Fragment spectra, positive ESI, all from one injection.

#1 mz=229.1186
55.055:3 70.066:27[C4H8N+] 72.081:85[C4H10N+] 84.045:66[C4H6NO+] 84.081:2 86.097:6[C5H12N+] 116.071:5[C5H10NO2+] 118.086:51[C5H12NO2+] 129.102:2 138.092:10[C8H12NO+ (loss of C2H5NO3)] 142.106:4 155.118:8[C8H15N2O+ (loss of C2H2O3)] 170.101:2 181.098:4 183.078:2 183.113:100[C9H15N2O2+ (loss of CH2O2)] 211.107:5[C10H15N2O3+ (loss of H2O)] 212.112:14 229.119:11[precursor]
Call: The ion is C10H17N2O4+. RT 172 s.
Structure candidates for C10H16N2O4 [M+H]+, most likely first: Pyroglutamylvaline, CC(C)C(NC(=O)C1CCC(=O)N1)C(=O)O, p=29%; 3-(3,6-dioxo-5-propan-2-ylpiperazin-2-yl)propanoic acid, CC(C)C1NC(=O)C(CCC(=O)O)NC1=O, p=7%; not listed, p=64%

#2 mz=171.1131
55.055:3 69.070:4[C5H9+] 72.045:4[C3H6NO+ (loss of C5H9NO)] 72.081:100[C4H10N+ (loss of C4H5NO2)] 75.056:2 86.097:16[C5H12N+ (loss of C3H3NO2)] 97.065:4[C6H9O+ (loss of C2H6N2O)] 98.097:36[C6H12N+ (loss of C2H3NO2)] 100.076:11[C5H10NO+ (loss of C3H5NO)] 114.091:5[C6H12NO+ (loss of C2H3NO)] 126.091:33[C7H12NO+ (loss of CH3NO)] 143.118:34[C7H15N2O+ (loss of CO)] 171.113:78[precursor]
Call: The ion is C8H15N2O2+. Likely class: Carboxylic acids and derivatives. RT 168 s.

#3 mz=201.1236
60.045:28[C2H6NO+] 69.070:4[C5H9+] 70.065:6[C4H8N+] 72.938:2 74.953:4 85.040:2 86.097:100[C5H12N+] 87.056:13[C3H7N2O+] 90.948:20 105.066:2 113.964:3 114.091:9[C6H12NO+ (loss of C3H5NO2)] 118.943:18 126.092:5[C7H12NO+ (loss of C2H5NO2)] 128.107:18[C7H14NO+ (loss of C2H3NO2)] 136.954:14 141.102:8[C7H13N2O+ (loss of C2H4O2)] 141.959:3 153.103:3 155.118:10[C8H15N2O+ (loss of CH2O2)] 155.975:2 156.102:9[C8H14NO2+ (loss of CH3NO)] 158.977:3 171.113:2 173.129:54[C8H17N2O2+ (loss of CO)] 175.119:2 177.956:24 177.981:3 183.113:14[C9H15N2O2+ (loss of H2O)] 195.967:3 201.124:58[precursor]
Call: Ion C9H17N2O3+, likely [M+H]+ of C9H16N2O3; structure open. RT 168 s.
Structure candidates for C9H16N2O3 [M+H]+, most likely first: CC(C)CC1N=C(O)C(CO)N=C1O, p=41%; Cyclo-(Ile-Ser), CCC(C)C1NC(=O)C(CO)NC1=O, p=13%; not listed, p=46%

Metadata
Source given for the study: 818|Bacteroides thetaiotaomicron
Acquired on: Q Exactive
Study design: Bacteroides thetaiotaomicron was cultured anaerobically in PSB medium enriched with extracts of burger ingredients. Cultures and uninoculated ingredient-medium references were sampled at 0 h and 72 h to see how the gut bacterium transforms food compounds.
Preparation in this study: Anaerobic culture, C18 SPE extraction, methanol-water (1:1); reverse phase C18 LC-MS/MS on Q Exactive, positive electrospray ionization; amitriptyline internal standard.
Extract: C18 SPE, methanol-water (1:1)
Time: 72 h
Treatment: Beef extract
Method: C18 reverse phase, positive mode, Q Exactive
Medium: PSB
Data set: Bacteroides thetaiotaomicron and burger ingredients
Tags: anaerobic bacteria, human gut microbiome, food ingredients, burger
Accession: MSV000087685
